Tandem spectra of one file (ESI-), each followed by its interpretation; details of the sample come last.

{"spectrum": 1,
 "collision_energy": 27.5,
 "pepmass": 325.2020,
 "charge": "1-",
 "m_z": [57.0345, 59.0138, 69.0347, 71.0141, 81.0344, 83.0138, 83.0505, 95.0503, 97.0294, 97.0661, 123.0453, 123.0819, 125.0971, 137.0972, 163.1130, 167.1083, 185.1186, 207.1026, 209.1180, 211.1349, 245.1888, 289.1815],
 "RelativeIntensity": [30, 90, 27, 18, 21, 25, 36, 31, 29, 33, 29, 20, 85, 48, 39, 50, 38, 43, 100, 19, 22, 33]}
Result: Ion C18H29O5-, likely [M-H]- of C18H30O5; structure open. (p = 0.97).
Annotated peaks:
- 57.0345 C3H5O-
- 59.0138 C2H3O2-
- 69.0347 C4H5O-
- 71.0141 C3H3O2-
- 81.0344 C5H5O-
- 83.0138 C4H3O2-
- 83.0505 C5H7O-
- 95.0503 C6H7O-
- 97.0294 C5H5O2-
- 97.0661 C6H9O-
- 123.0453 C7H7O2-
- 123.0819 C8H11O-
- 125.0971 C8H13O-
- 137.0972 C9H13O-
- 163.1130 C11H15O-
- 167.1083 C10H15O2-
- 185.1186 C10H17O3-
- 207.1026 C12H15O3-
- 209.1180 C12H17O3-
- 211.1349 C12H19O3-
- 289.1815 C18H25O3- (loss of 2 H2O)

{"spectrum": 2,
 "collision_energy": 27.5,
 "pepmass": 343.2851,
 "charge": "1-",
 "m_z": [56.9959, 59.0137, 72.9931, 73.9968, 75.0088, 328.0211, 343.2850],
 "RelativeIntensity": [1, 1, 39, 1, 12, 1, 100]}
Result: Ion C20H39O4-, likely [M-H]- of C20H40O4; structure open. Likely class: Fatty Acyls. (p = 0.97).
Structure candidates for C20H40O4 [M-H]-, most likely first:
- 2,3-dihydroxy-3,7,11,15-tetramethylhexadecanoic acid, CC(C)CCCC(C)CCCC(C)CCCC(C)(O)C(O)C(=O)O 0.22
- CCCCCCCCCCCCCCCCCCOOCC(=O)O (in silico) 0.15
- other 0.63
Annotated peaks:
- 72.9931 C2HO3-
- 75.0088 C2H3O3-
- 343.2850 C20H39O4- (precursor)

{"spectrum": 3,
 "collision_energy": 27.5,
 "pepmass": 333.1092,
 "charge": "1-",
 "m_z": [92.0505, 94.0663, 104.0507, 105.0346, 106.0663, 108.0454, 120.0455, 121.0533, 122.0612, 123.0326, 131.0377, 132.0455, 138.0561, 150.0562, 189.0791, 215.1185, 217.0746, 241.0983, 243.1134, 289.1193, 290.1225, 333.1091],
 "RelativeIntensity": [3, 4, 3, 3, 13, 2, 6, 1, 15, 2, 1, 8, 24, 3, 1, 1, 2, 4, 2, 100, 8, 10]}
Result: Ion C16H17N2O6-, likely [M-H]- of C16H18N2O6; structure open. (p = 0.98).
Annotated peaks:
- 94.0663 C6H8N-
- 106.0663 C7H8N-
- 120.0455 C7H6NO-
- 122.0612 C7H8NO-
- 132.0455 C8H6NO-
- 138.0561 C7H8NO2-
- 289.1193 C15H17N2O4- (loss of CO2)
- 333.1091 C16H17N2O6- (precursor)

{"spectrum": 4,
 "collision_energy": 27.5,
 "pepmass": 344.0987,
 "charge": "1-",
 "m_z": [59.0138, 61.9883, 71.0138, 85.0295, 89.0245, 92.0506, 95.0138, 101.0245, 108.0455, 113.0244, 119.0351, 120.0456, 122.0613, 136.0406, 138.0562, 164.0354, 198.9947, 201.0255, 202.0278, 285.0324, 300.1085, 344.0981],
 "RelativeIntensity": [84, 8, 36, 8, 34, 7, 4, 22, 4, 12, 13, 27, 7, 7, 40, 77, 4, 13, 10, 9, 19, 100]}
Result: Composition C14H18NO9-; not identified further. (p = 1.00).
Annotated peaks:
- 59.0138 C2H3O2-
- 71.0138 C3H3O2-
- 85.0295 C4H5O2-
- 89.0245 C3H5O3-
- 92.0506 C6H6N-
- 95.0138 C5H3O2-
- 101.0245 C4H5O3-
- 108.0455 C6H6NO-
- 113.0244 C5H5O3-
- 119.0351 C4H7O4-
- 120.0456 C7H6NO-
- 122.0613 C7H8NO-
- 136.0406 C7H6NO2-
- 138.0562 C7H8NO2-
- 164.0354 C8H6NO3-
- 201.0255 C4H9O9-
- 202.0278 C11H6O4-•
- 344.0981 C14H18NO9- (precursor)

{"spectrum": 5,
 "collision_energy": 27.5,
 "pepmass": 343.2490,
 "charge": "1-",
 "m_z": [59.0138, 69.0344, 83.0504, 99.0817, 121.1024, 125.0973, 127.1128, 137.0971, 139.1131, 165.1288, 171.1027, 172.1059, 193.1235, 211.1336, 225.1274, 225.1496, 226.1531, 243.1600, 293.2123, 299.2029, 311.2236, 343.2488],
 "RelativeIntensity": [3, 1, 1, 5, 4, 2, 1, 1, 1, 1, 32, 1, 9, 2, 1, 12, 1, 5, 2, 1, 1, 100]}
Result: Ion C19H35O5-, likely [M-H]- of C19H36O5; structure open. Likely class: Fatty Acyls. (p = 1.00).
Structure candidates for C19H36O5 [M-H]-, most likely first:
- 9,13-dihydroxy-12-methoxyoctadec-10-enoic acid, CCCCCC(O)C(C=CC(O)CCCCCCCC(=O)O)OC 0.30
- 9,13-dihydroxy-10-methoxyoctadec-11-enoic acid, CCCCCC(O)C=CC(OC)C(O)CCCCCCCC(=O)O 0.05
- 12,13-dihydroxy-11-methoxy-9-octadecenoic acid, CCCCCC(O)C(O)C(C=CCCCCCCCC(=O)O)OC 0.04
- other 0.61
Annotated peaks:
- 59.0138 C2H3O2-
- 69.0344 C4H5O-
- 99.0817 C6H11O-
- 121.1024 C9H13-
- 125.0973 C8H13O-
- 137.0971 C9H13O-
- 171.1027 C9H15O3-
- 211.1336 C12H19O3-
- 225.1496 C13H21O3-
- 243.1600 C13H23O4-
- 293.2123 C18H29O3- (loss of CH6O2)
- 343.2488 C19H35O5- (precursor)

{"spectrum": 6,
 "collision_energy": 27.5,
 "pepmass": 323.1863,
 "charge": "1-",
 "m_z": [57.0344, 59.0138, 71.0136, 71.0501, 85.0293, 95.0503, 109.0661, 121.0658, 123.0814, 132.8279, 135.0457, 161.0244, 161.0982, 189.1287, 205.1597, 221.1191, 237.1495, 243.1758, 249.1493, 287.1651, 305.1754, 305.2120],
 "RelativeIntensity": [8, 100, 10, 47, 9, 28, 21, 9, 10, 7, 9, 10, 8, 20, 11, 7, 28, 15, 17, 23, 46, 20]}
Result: Composition C18H27O5-; not identified further. (p = 1.00).
Annotated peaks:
- 57.0344 C3H5O-
- 59.0138 C2H3O2-
- 71.0136 C3H3O2-
- 71.0501 C4H7O-
- 85.0293 C4H5O2-
- 95.0503 C6H7O-
- 109.0661 C7H9O-
- 121.0658 C8H9O-
- 123.0814 C8H11O-
- 135.0457 C8H7O2-
- 161.0244 C9H5O3-
- 161.0982 C11H13O-
- 189.1287 C13H17O-
- 205.1597 C14H21O-
- 221.1191 C13H17O3-
- 237.1495 C14H21O3- (loss of C4H6O2)
- 243.1758 C17H23O- (loss of CH4O4)
- 249.1493 C15H21O3- (loss of C3H6O2)
- 287.1651 C18H23O3- (loss of 2 H2O)

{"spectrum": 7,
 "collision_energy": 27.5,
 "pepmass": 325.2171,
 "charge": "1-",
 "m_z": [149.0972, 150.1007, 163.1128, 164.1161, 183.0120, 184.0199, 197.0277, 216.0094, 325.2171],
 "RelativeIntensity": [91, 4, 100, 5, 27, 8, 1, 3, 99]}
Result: Ion C22H29O2-, likely [M-H]- of C22H30O2; structure open. (p = 1.00).
Structure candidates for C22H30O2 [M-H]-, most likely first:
- Cc1cc(Cc2cc(C)cc(C(C)(C)C)c2O)c(O)c(C(C)C)c1 0.19
- Cc1cc(Cc2cccc(C(C)(C)C)c2O)c(O)c(C(C)(C)C)c1 0.05
- Cc1cc(Cc2cc(C(C)(C)C)ccc2O)c(O)c(C(C)(C)C)c1 0.04
- Cc1cc(O)c(C(C)C)cc1Cc1cc(C(C)(C)C)c(O)cc1C 0.03
- Cc1cc(C(C)(C)C)cc(Cc2cc(C(C)(C)C)ccc2O)c1O (in silico) 0.03
- other 0.66
Annotated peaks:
- 149.0972 C10H13O-
- 163.1128 C11H15O-
- 325.2171 C22H29O2- (precursor)

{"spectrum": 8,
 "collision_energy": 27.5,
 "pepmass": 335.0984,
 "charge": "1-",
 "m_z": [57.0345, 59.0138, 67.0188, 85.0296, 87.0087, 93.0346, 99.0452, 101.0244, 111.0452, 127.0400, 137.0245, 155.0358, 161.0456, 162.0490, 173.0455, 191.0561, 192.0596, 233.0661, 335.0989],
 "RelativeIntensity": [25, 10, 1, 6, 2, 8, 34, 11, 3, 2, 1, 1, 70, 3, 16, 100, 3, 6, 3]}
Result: Composition C13H19O10-; not identified further. (p = 1.00).
Annotated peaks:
- 57.0345 C3H5O-
- 59.0138 C2H3O2-
- 85.0296 C4H5O2-
- 93.0346 C6H5O-
- 99.0452 C5H7O2-
- 101.0244 C4H5O3-
- 161.0456 C6H9O5-
- 173.0455 C7H9O5-
- 191.0561 C7H11O6-
- 335.0989 C13H19O10- (precursor)

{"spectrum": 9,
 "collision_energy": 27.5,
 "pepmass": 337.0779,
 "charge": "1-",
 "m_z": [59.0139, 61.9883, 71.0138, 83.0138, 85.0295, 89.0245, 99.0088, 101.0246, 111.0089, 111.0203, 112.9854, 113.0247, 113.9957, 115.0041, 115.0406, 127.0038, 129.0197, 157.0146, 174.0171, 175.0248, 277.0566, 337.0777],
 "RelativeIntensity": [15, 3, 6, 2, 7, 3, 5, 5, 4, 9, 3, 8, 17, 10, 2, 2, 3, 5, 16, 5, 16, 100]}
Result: Level 3: C12H18O11 | [M-H]- | ascorbyl glucoside or isomer | O=C1OC(C(O)CO)C(O)=C1OC1OC(CO)C(O)C(O)C1O. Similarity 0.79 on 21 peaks.
Annotated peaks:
- 59.0139 C2H3O2-
- 71.0138 C3H3O2-
- 83.0138 C4H3O2-
- 85.0295 C4H5O2-
- 89.0245 C3H5O3-
- 99.0088 C4H3O3-
- 101.0246 C4H5O3-
- 111.0089 C5H3O3-
- 113.0247 C5H5O3-
- 113.9957 C4H2O4-•
- 115.0041 C4H3O4-
- 127.0038 C5H3O4-
- 129.0197 C5H5O4-
- 157.0146 C6H5O5-
- 174.0171 C6H6O6-•
- 277.0566 C10H13O9- (loss of C2H4O2)
- 337.0777 C12H17O11- (precursor)

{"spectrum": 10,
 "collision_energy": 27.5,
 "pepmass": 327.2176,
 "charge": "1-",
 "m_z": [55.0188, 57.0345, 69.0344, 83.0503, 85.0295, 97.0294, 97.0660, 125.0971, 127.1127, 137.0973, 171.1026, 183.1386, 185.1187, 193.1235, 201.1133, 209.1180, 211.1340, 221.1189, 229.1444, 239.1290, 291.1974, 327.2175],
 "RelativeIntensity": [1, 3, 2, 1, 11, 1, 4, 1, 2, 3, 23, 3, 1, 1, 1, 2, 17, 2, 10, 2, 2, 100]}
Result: [M-H]- of FA 18:2;O3, C18H32O5; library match, given at the level the spectrum supports. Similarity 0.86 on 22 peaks.
Annotated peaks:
- 57.0345 C3H5O-
- 85.0295 C4H5O2-
- 97.0294 C5H5O2-
- 97.0660 C6H9O-
- 127.1127 C8H15O-
- 171.1026 C9H15O3-
- 183.1386 C11H19O2-
- 185.1187 C10H17O3-
- 193.1235 C12H17O2-
- 209.1180 C12H17O3-
- 211.1340 C12H19O3-
- 229.1444 C12H21O4- (loss of C6H10O)
- 239.1290 C13H19O4- (loss of C5H12O)
- 291.1974 C18H27O3- (loss of 2 H2O)
- 327.2175 C18H31O5- (precursor)

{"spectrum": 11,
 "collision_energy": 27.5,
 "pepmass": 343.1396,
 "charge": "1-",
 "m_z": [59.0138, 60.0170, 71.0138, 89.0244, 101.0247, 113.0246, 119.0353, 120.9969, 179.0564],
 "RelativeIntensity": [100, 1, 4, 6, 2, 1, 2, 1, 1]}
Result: Ion C16H23O8-, likely [M-H]- of C16H24O8; structure open. (p = 0.91).
Annotated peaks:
- 59.0138 C2H3O2-
- 71.0138 C3H3O2-
- 89.0244 C3H5O3-

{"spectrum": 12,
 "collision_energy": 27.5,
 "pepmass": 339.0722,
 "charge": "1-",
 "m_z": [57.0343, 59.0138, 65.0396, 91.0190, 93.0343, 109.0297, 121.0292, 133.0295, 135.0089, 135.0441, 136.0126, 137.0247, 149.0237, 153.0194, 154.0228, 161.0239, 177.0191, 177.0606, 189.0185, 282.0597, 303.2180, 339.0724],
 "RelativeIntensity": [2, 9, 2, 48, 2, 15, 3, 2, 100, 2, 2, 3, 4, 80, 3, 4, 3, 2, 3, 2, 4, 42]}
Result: Ion C15H15O9-, likely [M-H]- of C15H16O9; structure open. (p = 0.98).
Annotated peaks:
- 59.0138 C2H3O2-
- 109.0297 C6H5O2-
- 153.0194 C7H5O4-
- 339.0724 C15H15O9- (precursor)

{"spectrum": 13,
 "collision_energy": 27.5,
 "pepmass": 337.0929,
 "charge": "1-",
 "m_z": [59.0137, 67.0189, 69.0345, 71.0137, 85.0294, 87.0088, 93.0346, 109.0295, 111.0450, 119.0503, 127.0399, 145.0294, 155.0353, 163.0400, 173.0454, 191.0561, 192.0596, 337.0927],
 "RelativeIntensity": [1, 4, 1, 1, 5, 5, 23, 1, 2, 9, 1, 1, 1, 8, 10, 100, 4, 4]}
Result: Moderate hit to 1,3,4-trihydroxy-5-[(E)-3-(4-hydroxyphenyl)prop-2-enoyl]oxycyclohexane-1-carboxylic acid, O=C(C=Cc1ccc(O)cc1)OC1CC(O)(C(=O)O)CC(O)C1O; C16H18O8 as [M-H]-. The formula is firmer than the structure. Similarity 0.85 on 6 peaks.
Annotated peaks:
- 93.0346 C6H5O-
- 111.0450 C6H7O2-
- 163.0400 C9H7O3-
- 173.0454 C7H9O5-
- 191.0561 C7H11O6-
- 337.0927 C16H17O8- (precursor)

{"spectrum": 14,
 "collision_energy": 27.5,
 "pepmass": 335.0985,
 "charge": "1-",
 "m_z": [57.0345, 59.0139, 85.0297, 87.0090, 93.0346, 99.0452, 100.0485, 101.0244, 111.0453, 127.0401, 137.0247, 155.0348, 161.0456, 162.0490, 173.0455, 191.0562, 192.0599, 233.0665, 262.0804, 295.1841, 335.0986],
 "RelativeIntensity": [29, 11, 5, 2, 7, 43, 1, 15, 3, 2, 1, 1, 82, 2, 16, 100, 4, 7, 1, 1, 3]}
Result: Composition C13H19O10-; not identified further. Likely class: Organooxygen compounds. (p = 1.00).
Annotated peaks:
- 57.0345 C3H5O-
- 59.0139 C2H3O2-
- 85.0297 C4H5O2-
- 93.0346 C6H5O-
- 99.0452 C5H7O2-
- 101.0244 C4H5O3-
- 161.0456 C6H9O5-
- 173.0455 C7H9O5-
- 191.0562 C7H11O6-
- 233.0665 C9H13O7-
- 335.0986 C13H19O10- (precursor)

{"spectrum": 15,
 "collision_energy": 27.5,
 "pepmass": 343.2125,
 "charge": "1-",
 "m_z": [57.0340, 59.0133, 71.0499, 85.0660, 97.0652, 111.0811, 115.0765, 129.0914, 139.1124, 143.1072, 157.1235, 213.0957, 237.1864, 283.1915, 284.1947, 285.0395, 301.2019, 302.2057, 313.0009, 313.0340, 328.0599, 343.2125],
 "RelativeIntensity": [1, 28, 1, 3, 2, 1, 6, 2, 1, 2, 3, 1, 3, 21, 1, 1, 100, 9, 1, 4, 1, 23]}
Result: Composition C18H31O6-; not identified further. (p = 1.00).
Annotated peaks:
- 59.0133 C2H3O2-
- 115.0765 C6H11O2-
- 283.1915 C16H27O4- (loss of C2H4O2)
- 301.2019 C16H29O5- (loss of C2H2O)
- 343.2125 C18H31O6- (precursor)

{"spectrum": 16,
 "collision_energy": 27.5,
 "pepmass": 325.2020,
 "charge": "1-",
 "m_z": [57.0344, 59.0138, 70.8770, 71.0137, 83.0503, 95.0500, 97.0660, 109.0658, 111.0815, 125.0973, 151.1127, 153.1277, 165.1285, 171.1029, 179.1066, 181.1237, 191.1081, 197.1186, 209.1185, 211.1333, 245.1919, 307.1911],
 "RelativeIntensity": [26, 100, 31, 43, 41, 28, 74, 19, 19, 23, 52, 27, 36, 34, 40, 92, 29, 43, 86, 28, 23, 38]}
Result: Ion C18H29O5-, likely [M-H]- of C18H30O5; structure open. (p = 0.98).
Annotated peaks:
- 57.0344 C3H5O-
- 59.0138 C2H3O2-
- 71.0137 C3H3O2-
- 83.0503 C5H7O-
- 95.0500 C6H7O-
- 97.0660 C6H9O-
- 109.0658 C7H9O-
- 111.0815 C7H11O-
- 125.0973 C8H13O-
- 151.1127 C10H15O-
- 165.1285 C11H17O-
- 171.1029 C9H15O3-
- 181.1237 C11H17O2-
- 191.1081 C12H15O2-
- 197.1186 C11H17O3-
- 209.1185 C12H17O3-
- 245.1919 C17H25O- (loss of CH4O4)

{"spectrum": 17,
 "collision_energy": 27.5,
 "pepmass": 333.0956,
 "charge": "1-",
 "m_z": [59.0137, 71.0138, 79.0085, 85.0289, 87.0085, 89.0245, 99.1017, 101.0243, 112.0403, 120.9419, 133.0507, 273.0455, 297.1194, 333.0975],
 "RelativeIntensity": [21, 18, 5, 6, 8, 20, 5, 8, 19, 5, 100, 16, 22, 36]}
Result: Ion C11H22ClO9-, likely [M+Cl]- of C11H22O9; structure open. (p = 0.98).
Structure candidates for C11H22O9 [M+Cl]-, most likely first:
- OCC(O)C(O)C(OC1OCC(O)CC1O)C(O)CO 0.14
- CC(O)C(C)(O)C(=O)OCC(O)C(O)C(O)C(O)CO (in silico) 0.08
- other 0.78
Annotated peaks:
- 59.0137 C2H3O2-
- 71.0138 C3H3O2-
- 85.0289 C4H5O2-
- 87.0085 C3H3O3-
- 89.0245 C3H5O3-
- 101.0243 C4H5O3-
- 133.0507 C5H9O4-
- 297.1194 C11H21O9- (loss of HCl)
- 333.0975 C11H22ClO9- (precursor)

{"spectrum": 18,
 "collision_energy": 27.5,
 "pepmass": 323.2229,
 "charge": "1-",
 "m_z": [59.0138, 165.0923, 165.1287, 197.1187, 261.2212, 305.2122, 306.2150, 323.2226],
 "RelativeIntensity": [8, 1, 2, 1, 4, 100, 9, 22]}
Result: Ion C19H31O4-, likely [M-H]- of C19H32O4; structure open. (p = 0.93).
Structure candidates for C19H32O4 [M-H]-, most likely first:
- CCCCCC=CCC1C(O)CC(=O)C1CCCCCC(=O)O 0.16
- CCCCCC=CCC1C2CC(OO2)C1CCCCCC(=O)O 0.13
- 5-butyl-2-(7-carboxyheptyl)cyclohex-3-ene-1-carboxylic acid, CCCCC1C=CC(CCCCCCCC(=O)O)C(C(=O)O)C1 0.09
- O=C(O)CCCCCCCC1=C(CCCCCCCC(=O)O)C1 (in silico) 0.04
- other 0.58
Annotated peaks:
- 59.0138 C2H3O2-
- 305.2122 C19H29O3- (loss of H2O)
- 323.2226 C19H31O4- (precursor)

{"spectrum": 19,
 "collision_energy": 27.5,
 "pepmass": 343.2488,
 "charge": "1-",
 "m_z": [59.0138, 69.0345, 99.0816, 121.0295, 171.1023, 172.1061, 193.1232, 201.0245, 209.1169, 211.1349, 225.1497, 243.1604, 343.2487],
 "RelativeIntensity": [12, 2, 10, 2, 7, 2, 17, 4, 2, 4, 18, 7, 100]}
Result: Ion C19H35O5-, likely [M-H]- of C19H36O5; structure open. (p = 0.96).
Structure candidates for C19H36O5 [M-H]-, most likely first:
- 9,13-dihydroxy-12-methoxyoctadec-10-enoic acid, CCCCCC(O)C(C=CC(O)CCCCCCCC(=O)O)OC 0.30
- 9,13-dihydroxy-10-methoxyoctadec-11-enoic acid, CCCCCC(O)C=CC(OC)C(O)CCCCCCCC(=O)O 0.05
- 12,13-dihydroxy-11-methoxy-9-octadecenoic acid, CCCCCC(O)C(O)C(C=CCCCCCCCC(=O)O)OC 0.04
- other 0.61
Annotated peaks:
- 59.0138 C2H3O2-
- 69.0345 C4H5O-
- 99.0816 C6H11O-
- 121.0295 C7H5O2-
- 171.1023 C9H15O3-
- 211.1349 C12H19O3-
- 225.1497 C13H21O3-
- 243.1604 C13H23O4-
- 343.2487 C19H35O5- (precursor)

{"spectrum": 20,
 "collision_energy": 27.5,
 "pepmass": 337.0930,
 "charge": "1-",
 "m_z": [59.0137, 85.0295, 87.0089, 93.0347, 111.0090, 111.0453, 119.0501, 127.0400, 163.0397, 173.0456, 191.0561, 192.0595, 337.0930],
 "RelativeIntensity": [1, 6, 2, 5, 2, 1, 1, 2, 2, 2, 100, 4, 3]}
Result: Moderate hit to 1,3,4-trihydroxy-5-[(E)-3-(4-hydroxyphenyl)prop-2-enoyl]oxycyclohexane-1-carboxylic acid, O=C(C=Cc1ccc(O)cc1)OC1CC(O)(C(=O)O)CC(O)C1O; C16H18O8 as [M-H]-. The formula is firmer than the structure. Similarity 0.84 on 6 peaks.
Annotated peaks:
- 93.0347 C6H5O-
- 111.0453 C6H7O2-
- 163.0397 C9H7O3-
- 173.0456 C7H9O5-
- 191.0561 C7H11O6-
- 337.0930 C16H17O8- (precursor)

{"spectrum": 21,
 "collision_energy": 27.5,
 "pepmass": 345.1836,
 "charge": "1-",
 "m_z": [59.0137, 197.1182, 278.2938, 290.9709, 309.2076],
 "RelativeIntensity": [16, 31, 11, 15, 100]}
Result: Composition C18H30ClO4-; not identified further. (p = 0.93).
Annotated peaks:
- 59.0137 C2H3O2-
- 197.1182 C11H17O3-
- 309.2076 C18H29O4- (loss of HCl)

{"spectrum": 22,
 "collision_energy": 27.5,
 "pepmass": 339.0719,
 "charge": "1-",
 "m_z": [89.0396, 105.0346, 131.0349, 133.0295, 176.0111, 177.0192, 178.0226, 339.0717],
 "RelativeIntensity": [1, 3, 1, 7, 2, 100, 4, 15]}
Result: Putatively Esculin (C15H16O9, [M-H]-): C1(Oc2cc3ccc(=O)oc3cc2O)OC(CO)C(O)C(O)C1O Could also be Cichoriin (O=c1ccc2cc(O)c(OC3OC(CO)C(O)C(O)C3O)cc2o1). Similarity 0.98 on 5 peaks.
Annotated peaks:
- 89.0396 C7H5-
- 105.0346 C7H5O-
- 133.0295 C8H5O2-
- 177.0192 C9H5O4-
- 339.0717 C15H15O9- (precursor)

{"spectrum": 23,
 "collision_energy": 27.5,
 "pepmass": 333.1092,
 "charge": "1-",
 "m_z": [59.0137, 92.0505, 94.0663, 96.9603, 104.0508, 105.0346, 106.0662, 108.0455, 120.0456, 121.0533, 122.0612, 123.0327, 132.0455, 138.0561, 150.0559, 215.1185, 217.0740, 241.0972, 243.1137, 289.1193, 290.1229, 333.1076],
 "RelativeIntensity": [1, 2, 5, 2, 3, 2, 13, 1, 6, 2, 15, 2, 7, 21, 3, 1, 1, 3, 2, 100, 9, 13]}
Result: Ion C16H17N2O6-, likely [M-H]- of C16H18N2O6; structure open. (p = 0.98).
Annotated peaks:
- 94.0663 C6H8N-
- 106.0662 C7H8N-
- 120.0456 C7H6NO-
- 122.0612 C7H8NO-
- 132.0455 C8H6NO-
- 138.0561 C7H8NO2-
- 289.1193 C15H17N2O4- (loss of CO2)
- 333.1076 C16H17N2O6- (precursor)

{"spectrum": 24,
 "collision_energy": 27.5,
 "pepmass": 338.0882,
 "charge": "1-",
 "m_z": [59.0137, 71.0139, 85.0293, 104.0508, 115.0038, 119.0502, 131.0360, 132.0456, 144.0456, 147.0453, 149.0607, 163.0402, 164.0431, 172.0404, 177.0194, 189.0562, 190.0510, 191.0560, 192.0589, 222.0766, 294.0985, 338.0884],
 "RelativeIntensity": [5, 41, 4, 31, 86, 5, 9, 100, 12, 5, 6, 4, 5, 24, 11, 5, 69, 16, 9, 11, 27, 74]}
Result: Ion C15H16NO8-, likely [M-H]- of C15H17NO8; structure open. (p = 0.82).
Annotated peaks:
- 59.0137 C2H3O2-
- 71.0139 C3H3O2-
- 85.0293 C4H5O2-
- 104.0508 C7H6N-
- 115.0038 C4H3O4-
- 119.0502 C8H7O-
- 131.0360 C5H7O4-
- 132.0456 C8H6NO-
- 144.0456 C9H6NO-
- 147.0453 C9H7O2-
- 149.0607 C9H9O2-
- 163.0402 C9H7O3-
- 172.0404 C10H6NO2-
- 177.0194 C9H5O4-
- 189.0562 C11H9O3-
- 190.0510 C10H8NO3-
- 294.0985 C14H16NO6- (loss of CO2)
- 338.0884 C15H16NO8- (precursor)

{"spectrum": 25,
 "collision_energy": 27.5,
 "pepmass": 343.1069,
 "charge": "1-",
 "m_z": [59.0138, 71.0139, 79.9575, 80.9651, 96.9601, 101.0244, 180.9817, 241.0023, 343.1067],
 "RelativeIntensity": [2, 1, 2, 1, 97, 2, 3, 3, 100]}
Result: Ion C12H23O9S-, likely [M-H]- of C12H24O9S; structure open. (p = 0.98).
Annotated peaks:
- 96.9601 HO4S-
- 343.1067 C12H23O9S- (precursor)

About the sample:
Species named by the depositors: Gardenia jasminoides
Mass spectrometer: Q Exactive
Project: Reference metabolome of Gardenia jasminoides, several tissues, redundant spectra removed
